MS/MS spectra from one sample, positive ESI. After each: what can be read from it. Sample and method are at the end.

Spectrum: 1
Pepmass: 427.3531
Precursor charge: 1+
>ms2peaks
(115.0866,999) <C5H11N2O+>|(409.3421,124) <C24H45N2O3+>|(116.0705,112) <C5H10NO2+>|(391.3316,98) <C24H43N2O2+>|(427.3525,89) <C24H47N2O4+ (precursor)>|(101.0710,73) <C4H9N2O+>|(141.0657,32)|(133.0970,31)
Annotation: Ion C24H47N2O4+, likely [M+H]+ of C24H46N2O4; structure open. Class: Carboxylic acids and derivatives. (p = 0.98). Retention time: 278 s.

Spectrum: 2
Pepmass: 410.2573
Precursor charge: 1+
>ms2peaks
(156.0325,999) <C3H10NO4S+>|(138.0219,485) <C3H8NO3S+>|(392.2470,106) <C19H38NO5S+>|(410.2580,35) <C19H40NO6S+ (precursor)>
Annotation: Ion C19H40NO6S+, likely [M+H]+ of C19H39NO6S; structure open. (p = 0.81). Retention time: 280 s.

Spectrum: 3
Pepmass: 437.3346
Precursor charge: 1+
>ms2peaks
(437.3349,999) <C23H46N2NaO4+ (precursor)>|(137.0685,817) <C5H10N2NaO+>|(419.3240,113) <C23H44N2NaO3+>|(420.3082,95) <C23H43NNaO4+>
Annotation: Ion C23H46N2NaO4+, likely [M+Na]+ of C23H46N2O4; structure open. (p = 0.99). Retention time: 283 s.
Candidates for C23H46N2O4 [M+Na]+, with the chance of each: 3-hydroxyoctadecanoyl ornithine, CCCCCCCCCCCCCCCC(O)CC(=O)NC(CCCN)C(=O)O (30%) | none of these (70%)

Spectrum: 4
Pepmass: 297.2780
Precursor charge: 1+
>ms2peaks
(95.0856,999) <C7H11+>|(83.0857,691) <C6H11+>|(81.0700,641) <C6H9+>|(109.1013,597) <C8H13+>|(279.2681,537) <C19H35O+>|(121.1012,483) <C9H13+>|(97.1013,345) <C7H13+>|(93.0699,345) <C7H9+>|(261.2571,317) <C19H33+>|(123.1168,288) <C9H15+>
Annotation: Ion C19H37O2+, likely [M+H]+ of C19H36O2; structure open. (p = 0.83). Retention time: 288 s.

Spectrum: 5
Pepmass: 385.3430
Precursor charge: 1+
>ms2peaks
(84.0809,999) <C5H10N+>|(385.3423,246) <C22H45N2O3+ (precursor)>|(322.3100,106) <C21H40NO+>|(130.0862,102) <C6H12NO2+>|(147.1124,59) <C6H15N2O2+>|(129.1024,30)
Annotation: Ion C22H45N2O3+, likely [M+H]+ of C22H44N2O3; structure open. Class: Carboxylic acids and derivatives. (p = 0.99). Retention time: 288 s.
Candidates for C22H44N2O3 [M+H]+, with the chance of each: 2-amino-6-(hexadecanoylamino)hexanoic acid, CCCCCCCCCCCCCCCC(=O)NCCCCC(N)C(=O)O (18%) | Lys-C16:0, CCCCCCCCCCCCCCCC(=O)NC(CCCCN)C(=O)O (12%) | none of these (70%)

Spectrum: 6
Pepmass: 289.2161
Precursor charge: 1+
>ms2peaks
(289.2162,999) <C19H29O2+ (precursor)>|(261.2213,335) <C18H29O+>|(177.1273,251) <C12H17O+>|(105.0699,167) <C8H9+>|(119.0855,164) <C9H11+>|(107.0856,142) <C8H11+>|(121.0647,137) <C8H9O+>|(163.1118,124) <C11H15O+>|(135.0804,120) <C9H11O+>|(93.0699,109) <C7H9+>
Annotation: Composition C19H29O2+; not identified further. (p = 1.00). Retention time: 293 s.

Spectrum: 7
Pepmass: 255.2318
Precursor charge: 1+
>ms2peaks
(219.2108,999) <C16H27+>|(83.0857,979) <C6H11+>|(135.1168,893) <C10H15+>|(97.1012,892) <C7H13+>|(81.0700,795) <C6H9+>|(121.1012,779) <C9H13+>|(95.0855,750) <C7H11+>|(149.1325,746)|(163.1481,577)|(107.0856,516) <C8H11+>
Annotation: Composition C16H31O2+; not identified further. Class: Fatty Acyls. (p = 1.00). Retention time: 296 s.

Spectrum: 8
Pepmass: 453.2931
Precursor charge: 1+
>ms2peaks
(453.2928,999) <C22H42N2NaO6+ (precursor)>|(128.0319,137) <C3H7NNaO3+>|(366.2620,129) <C19H37NNaO4+>|(317.2057,77)|(435.2845,47) <C22H40N2NaO5+>|(320.7850,36)
Annotation: Composition C22H42N2NaO6+; not identified further. Class: Carboxylic acids and derivatives. (p = 0.93). Retention time: 300 s.
Candidates for C22H42N2O6 [M+Na]+, with the chance of each: N-3-hydroxy-13-methyl-hexadecanoyl glycyl-serine, CC(C)CCCCCCCCCCCC(O)CC(=O)NCC(=O)NC(CO)C(=O)O (21%) | none of these (79%)

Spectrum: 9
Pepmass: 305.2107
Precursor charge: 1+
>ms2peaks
(221.1537,999) <C14H21O2+>|(305.2071,196)|(90.9769,110)
Annotation: Composition C19H29O3+; not identified further. (p = 0.99). Retention time: 306 s.

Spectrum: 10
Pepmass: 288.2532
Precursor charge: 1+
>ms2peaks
(271.2268,999) <C16H31O3+>|(113.0960,433) <C7H13O+>|(85.1013,322) <C6H13+>|(217.1951,249) <C16H25+>|(95.0855,197) <C7H11+>|(97.1012,195) <C7H13+>|(235.2056,168) <C16H27O+>|(83.0857,133) <C6H11+>|(81.0701,127) <C6H9+>|(109.1012,120) <C8H13+>
Annotation: Composition C16H34NO3+; not identified further. Class: Fatty Acyls. (p = 0.99). Retention time: 308 s.

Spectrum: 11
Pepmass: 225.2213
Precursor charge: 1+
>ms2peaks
(85.1012,999) <C6H13+>|(113.0961,939) <C7H13O+>|(95.0855,442) <C7H11+>|(225.2211,255) <C15H29O+ (precursor)>|(109.1013,239) <C8H13+>|(81.0699,195) <C6H9+>|(123.1167,158) <C9H15+>|(97.1011,149) <C7H13+>|(207.2104,105) <C15H27+>|(141.1272,79) <C9H17O+>
Annotation: Composition C15H29O+; not identified further. (p = 0.99). Retention time: 309 s.

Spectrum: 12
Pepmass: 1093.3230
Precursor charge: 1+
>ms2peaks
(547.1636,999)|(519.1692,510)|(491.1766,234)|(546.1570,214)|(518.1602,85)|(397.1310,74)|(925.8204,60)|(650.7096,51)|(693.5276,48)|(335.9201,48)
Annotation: Unassigned. Retention time: 310 s.

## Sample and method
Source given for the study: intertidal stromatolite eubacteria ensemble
Instrument: Q Exactive
Preparation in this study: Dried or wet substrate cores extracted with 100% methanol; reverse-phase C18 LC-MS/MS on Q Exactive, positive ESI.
This injection: method: C18 reverse phase, positive ESI, Q Exactive; time: day 2; core depth: top; material: stromatolite substrate core; setting: Middle of pool; extract: methanol (100%)
Title: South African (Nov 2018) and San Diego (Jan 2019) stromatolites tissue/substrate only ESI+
